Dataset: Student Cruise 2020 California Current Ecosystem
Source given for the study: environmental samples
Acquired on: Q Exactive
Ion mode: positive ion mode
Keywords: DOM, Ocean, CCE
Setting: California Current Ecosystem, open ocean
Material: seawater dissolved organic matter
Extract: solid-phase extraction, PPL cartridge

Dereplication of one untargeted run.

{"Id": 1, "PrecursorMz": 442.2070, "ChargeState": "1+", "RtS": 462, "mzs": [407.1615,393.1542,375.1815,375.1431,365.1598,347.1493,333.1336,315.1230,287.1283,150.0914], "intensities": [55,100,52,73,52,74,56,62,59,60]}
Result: The ion is C21H32NO9+. Confidence 1.00.
Annotated peaks: m/z 150.0914 C9H12NO+; m/z 315.1230 C18H19O5+; m/z 333.1336 C18H21O6+; m/z 347.1493 C19H23O6+ loss of C2H9NO3; m/z 365.1598 C19H25O7+ loss of C2H7NO2; m/z 393.1542 C20H25O8+ loss of CH7NO

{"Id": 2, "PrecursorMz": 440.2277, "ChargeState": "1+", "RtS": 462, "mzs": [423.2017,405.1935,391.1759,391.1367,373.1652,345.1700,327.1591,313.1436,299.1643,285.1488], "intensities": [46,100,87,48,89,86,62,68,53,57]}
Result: Ion C22H34NO8+, likely [M+NH4]+ of C22H30O8; structure open. Confidence 0.98.
Annotated peaks: m/z 299.1643 C19H23O3+; m/z 313.1436 C19H21O4+; m/z 327.1591 C20H23O4+; m/z 345.1700 C20H25O5+ loss of C2H9NO3; m/z 373.1652 C21H25O6+ loss of CH9NO2; m/z 391.1759 C21H27O7+ loss of CH7NO; m/z 405.1935 C22H29O7+ loss of H2O + NH3; m/z 423.2017 C22H31O8+ loss of NH3

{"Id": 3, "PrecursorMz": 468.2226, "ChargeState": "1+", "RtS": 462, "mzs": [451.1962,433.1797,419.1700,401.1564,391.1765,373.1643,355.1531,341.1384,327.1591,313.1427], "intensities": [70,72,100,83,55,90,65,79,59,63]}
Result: The ion is C23H34NO9+. Confidence 1.00.
Annotated peaks: m/z 327.1591 C20H23O4+; m/z 341.1384 C20H21O5+; m/z 373.1643 C21H25O6+ loss of C2H9NO3; m/z 391.1765 C21H27O7+ loss of C2H7NO2; m/z 419.1700 C22H27O8+ loss of CH7NO; m/z 451.1962 C23H31O9+ loss of NH3

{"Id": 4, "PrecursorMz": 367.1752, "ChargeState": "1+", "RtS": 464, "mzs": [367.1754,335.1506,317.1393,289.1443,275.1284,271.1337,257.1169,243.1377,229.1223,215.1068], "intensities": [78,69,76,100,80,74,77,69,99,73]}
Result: Ion C19H27O7+, likely [M+H]+ of C19H26O7; structure open. Confidence 0.93.
Annotated peaks: m/z 215.1068 C14H15O2+; m/z 229.1223 C15H17O2+; m/z 271.1337 C17H19O3+ loss of C2H8O4; m/z 275.1284 C16H19O4+ loss of C3H8O3; m/z 289.1443 C17H21O4+ loss of C2H6O3; m/z 317.1393 C18H21O5+ loss of CH6O2; m/z 335.1506 C18H23O6+ loss of CH4O; m/z 367.1754 C19H27O7+ (precursor)

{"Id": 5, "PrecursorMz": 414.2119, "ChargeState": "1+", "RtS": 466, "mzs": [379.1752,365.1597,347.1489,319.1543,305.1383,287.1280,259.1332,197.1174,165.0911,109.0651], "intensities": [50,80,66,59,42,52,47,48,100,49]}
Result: Ion C20H32NO8+, likely [M+NH4]+ of C20H28O8; structure open. Confidence 0.98.
Annotated peaks: m/z 109.0651 C7H9O+; m/z 165.0911 C10H13O2+; m/z 197.1174 C11H17O3+; m/z 287.1280 C17H19O4+; m/z 305.1383 C17H21O5+; m/z 319.1543 C18H23O5+ loss of C2H9NO3; m/z 347.1489 C19H23O6+ loss of CH9NO2; m/z 365.1597 C19H25O7+ loss of CH7NO; m/z 379.1752 C20H27O7+ loss of H2O + NH3

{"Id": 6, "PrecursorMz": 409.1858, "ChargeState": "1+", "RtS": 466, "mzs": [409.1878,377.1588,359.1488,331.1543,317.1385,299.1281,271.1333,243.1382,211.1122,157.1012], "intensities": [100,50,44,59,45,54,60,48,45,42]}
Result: Ion C21H29O8+, likely [M+H]+ of C21H28O8; structure open. Confidence 0.96.
Annotated peaks: m/z 157.1012 C12H13+; m/z 211.1122 C15H15O+; m/z 243.1382 C16H19O2+; m/z 271.1333 C17H19O3+; m/z 299.1281 C18H19O4+; m/z 317.1385 C18H21O5+ loss of C3H8O3; m/z 331.1543 C19H23O5+ loss of C2H6O3; m/z 359.1488 C20H23O6+ loss of CH6O2; m/z 409.1878 C21H29O8+ (precursor)

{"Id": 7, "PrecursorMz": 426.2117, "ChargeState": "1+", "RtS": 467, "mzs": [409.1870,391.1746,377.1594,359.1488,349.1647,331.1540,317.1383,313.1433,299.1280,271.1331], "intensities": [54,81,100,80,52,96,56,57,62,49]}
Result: Ion C21H32NO8+, likely [M+NH4]+ of C21H28O8; structure open. Confidence 0.94.
Annotated peaks: m/z 299.1280 C18H19O4+; m/z 313.1433 C19H21O4+; m/z 317.1383 C18H21O5+; m/z 331.1540 C19H23O5+ loss of C2H9NO3; m/z 349.1647 C19H25O6+ loss of C2H7NO2; m/z 359.1488 C20H23O6+ loss of CH9NO2; m/z 377.1594 C20H25O7+ loss of CH7NO; m/z 409.1870 C21H29O8+ loss of NH3

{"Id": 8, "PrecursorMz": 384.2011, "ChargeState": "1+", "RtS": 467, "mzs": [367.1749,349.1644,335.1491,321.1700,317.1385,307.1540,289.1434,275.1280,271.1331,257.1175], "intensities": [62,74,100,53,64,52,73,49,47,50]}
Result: The ion is C19H30NO7+. Confidence 1.00.
Annotated peaks: m/z 257.1175 C16H17O3+; m/z 271.1331 C17H19O3+; m/z 275.1280 C16H19O4+; m/z 289.1434 C17H21O4+ loss of C2H9NO3; m/z 307.1540 C17H23O5+ loss of C2H7NO2; m/z 317.1385 C18H21O5+ loss of CH9NO2; m/z 321.1700 C18H25O5+ loss of CH5NO2; m/z 335.1491 C18H23O6+ loss of CH7NO; m/z 349.1644 C19H25O6+ loss of H2O + NH3; m/z 367.1749 C19H27O7+ loss of NH3

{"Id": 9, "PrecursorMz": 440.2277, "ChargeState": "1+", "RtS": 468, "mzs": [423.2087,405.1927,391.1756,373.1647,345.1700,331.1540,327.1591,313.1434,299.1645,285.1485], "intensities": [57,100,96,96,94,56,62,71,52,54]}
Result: Ion C22H34NO8+, likely [M+NH4]+ of C22H30O8; structure open. Confidence 0.98.
Annotated peaks: m/z 299.1645 C19H23O3+; m/z 313.1434 C19H21O4+; m/z 327.1591 C20H23O4+; m/z 331.1540 C19H23O5+; m/z 345.1700 C20H25O5+ loss of C2H9NO3; m/z 373.1647 C21H25O6+ loss of CH9NO2; m/z 391.1756 C21H27O7+ loss of CH7NO; m/z 405.1927 C22H29O7+ loss of H2O + NH3

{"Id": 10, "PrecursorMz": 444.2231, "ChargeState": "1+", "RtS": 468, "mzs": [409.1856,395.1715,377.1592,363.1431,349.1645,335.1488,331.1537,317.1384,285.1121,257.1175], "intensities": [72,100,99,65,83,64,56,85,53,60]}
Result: Ion C21H34NO9+, likely [M+NH4]+ of C21H30O9; structure open. Confidence 0.90.
Annotated peaks: m/z 317.1384 C18H21O5+; m/z 335.1488 C18H23O6+; m/z 349.1645 C19H25O6+ loss of C2H9NO3; m/z 377.1592 C20H25O7+ loss of CH9NO2; m/z 395.1715 C20H27O8+ loss of CH7NO; m/z 409.1856 C21H29O8+ loss of H2O + NH3

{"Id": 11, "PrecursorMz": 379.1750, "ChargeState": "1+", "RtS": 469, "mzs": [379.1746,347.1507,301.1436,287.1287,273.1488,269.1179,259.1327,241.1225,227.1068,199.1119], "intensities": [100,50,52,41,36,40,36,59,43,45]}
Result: The ion is C20H27O7+. Confidence 1.00.
Annotated peaks: m/z 199.1119 C14H15O+; m/z 227.1068 C15H15O2+; m/z 241.1225 C16H17O2+; m/z 259.1327 C16H19O3+; m/z 269.1179 C17H17O3+; m/z 273.1488 C17H21O3+; m/z 287.1287 C17H19O4+ loss of C3H8O3; m/z 301.1436 C18H21O4+ loss of C2H6O3; m/z 347.1507 C19H23O6+ loss of CH4O; m/z 379.1746 C20H27O7+ (precursor)

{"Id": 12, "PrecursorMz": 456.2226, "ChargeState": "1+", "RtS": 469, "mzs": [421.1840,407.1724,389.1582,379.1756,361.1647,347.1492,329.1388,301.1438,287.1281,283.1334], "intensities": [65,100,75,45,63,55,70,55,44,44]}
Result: Ion C22H34NO9+, likely [M+NH4]+ of C22H30O9; structure open. Confidence 0.95.
Annotated peaks: m/z 329.1388 C19H21O5+; m/z 347.1492 C19H23O6+; m/z 361.1647 C20H25O6+ loss of C2H9NO3; m/z 379.1756 C20H27O7+ loss of C2H7NO2; m/z 407.1724 C21H27O8+ loss of CH7NO

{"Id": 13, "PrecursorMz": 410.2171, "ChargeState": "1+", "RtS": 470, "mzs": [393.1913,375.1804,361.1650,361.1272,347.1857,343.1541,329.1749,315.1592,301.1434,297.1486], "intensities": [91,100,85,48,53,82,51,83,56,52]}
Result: Ion C21H32NO7+, likely [M+NH4]+ of C21H28O7; structure open. Confidence 0.99.
Annotated peaks: m/z 297.1486 C19H21O3+; m/z 301.1434 C18H21O4+; m/z 315.1592 C19H23O4+ loss of C2H9NO3; m/z 329.1749 C20H25O4+ loss of CH7NO3; m/z 343.1541 C20H23O5+ loss of CH9NO2; m/z 347.1857 C20H27O5+ loss of CH5NO2; m/z 361.1650 C20H25O6+ loss of CH7NO; m/z 375.1804 C21H27O6+ loss of H2O + NH3; m/z 393.1913 C21H29O7+ loss of NH3

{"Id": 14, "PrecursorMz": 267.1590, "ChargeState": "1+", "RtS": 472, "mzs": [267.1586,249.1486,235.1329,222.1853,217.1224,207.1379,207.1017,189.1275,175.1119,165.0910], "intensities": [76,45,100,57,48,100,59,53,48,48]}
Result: The ion is C15H23O4+. Confidence 1.00.
Annotated peaks: m/z 165.0910 C10H13O2+; m/z 175.1119 C12H15O+ loss of C3H8O3; m/z 189.1275 C13H17O+ loss of C2H6O3; m/z 207.1017 C12H15O3+ loss of C3H8O; m/z 207.1379 C13H19O2+ loss of C2H4O2; m/z 217.1224 C14H17O2+ loss of CH6O2; m/z 235.1329 C14H19O3+ loss of CH4O; m/z 249.1486 C15H21O3+ loss of H2O; m/z 267.1586 C15H23O4+ (precursor)

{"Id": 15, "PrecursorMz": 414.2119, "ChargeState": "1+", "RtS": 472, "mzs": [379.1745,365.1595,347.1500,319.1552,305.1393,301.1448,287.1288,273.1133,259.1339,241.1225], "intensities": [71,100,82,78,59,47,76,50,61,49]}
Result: Ion C20H32NO8+, likely [M+NH4]+ of C20H28O8; structure open. Confidence 0.98.
Annotated peaks: m/z 287.1288 C17H19O4+; m/z 301.1448 C18H21O4+; m/z 305.1393 C17H21O5+; m/z 319.1552 C18H23O5+ loss of C2H9NO3; m/z 347.1500 C19H23O6+ loss of CH9NO2; m/z 365.1595 C19H25O7+ loss of CH7NO

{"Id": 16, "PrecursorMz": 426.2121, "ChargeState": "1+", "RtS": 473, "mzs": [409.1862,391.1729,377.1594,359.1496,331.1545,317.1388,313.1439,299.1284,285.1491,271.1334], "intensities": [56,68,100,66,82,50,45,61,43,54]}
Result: Ion C21H32NO8+, likely [M+NH4]+ of C21H28O8; structure open. Confidence 0.95.
Annotated peaks: m/z 285.1491 C18H21O3+; m/z 299.1284 C18H19O4+; m/z 313.1439 C19H21O4+; m/z 317.1388 C18H21O5+; m/z 331.1545 C19H23O5+ loss of C2H9NO3; m/z 359.1496 C20H23O6+ loss of CH9NO2; m/z 377.1594 C20H25O7+ loss of CH7NO; m/z 409.1862 C21H29O8+ loss of NH3

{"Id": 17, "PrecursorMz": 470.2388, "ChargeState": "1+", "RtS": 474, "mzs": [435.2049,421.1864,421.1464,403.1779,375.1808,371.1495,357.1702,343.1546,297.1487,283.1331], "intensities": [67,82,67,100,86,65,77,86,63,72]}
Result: The ion is C23H36NO9+. Confidence 1.00.
Annotated peaks: m/z 343.1546 C20H23O5+; m/z 357.1702 C21H25O5+; m/z 371.1495 C21H23O6+ loss of C2H13NO3; m/z 375.1808 C21H27O6+ loss of C2H9NO3; m/z 403.1779 C22H27O7+ loss of CH9NO2; m/z 421.1864 C22H29O8+ loss of CH7NO

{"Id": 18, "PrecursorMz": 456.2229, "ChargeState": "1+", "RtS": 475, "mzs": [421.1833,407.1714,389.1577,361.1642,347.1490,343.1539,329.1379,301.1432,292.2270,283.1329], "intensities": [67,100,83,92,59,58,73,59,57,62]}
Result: The ion is C22H34NO9+. Confidence 1.00.
Annotated peaks: m/z 292.2270 C18H30NO2+; m/z 343.1539 C20H23O5+; m/z 347.1490 C19H23O6+; m/z 361.1642 C20H25O6+ loss of C2H9NO3; m/z 407.1714 C21H27O8+ loss of CH7NO

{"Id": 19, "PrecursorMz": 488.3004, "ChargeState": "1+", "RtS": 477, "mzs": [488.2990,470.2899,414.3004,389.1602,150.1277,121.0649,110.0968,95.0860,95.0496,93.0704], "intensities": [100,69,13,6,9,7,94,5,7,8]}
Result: No confident match or formula.

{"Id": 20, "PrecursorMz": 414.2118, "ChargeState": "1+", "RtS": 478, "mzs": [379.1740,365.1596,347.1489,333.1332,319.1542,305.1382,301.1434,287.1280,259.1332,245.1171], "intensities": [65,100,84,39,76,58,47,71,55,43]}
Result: The ion is C20H32NO8+. Confidence 1.00.
Annotated peaks: m/z 287.1280 C17H19O4+; m/z 301.1434 C18H21O4+; m/z 305.1382 C17H21O5+; m/z 319.1542 C18H23O5+ loss of C2H9NO3; m/z 333.1332 C18H21O6+ loss of C2H11NO2; m/z 347.1489 C19H23O6+ loss of CH9NO2; m/z 365.1596 C19H25O7+ loss of CH7NO
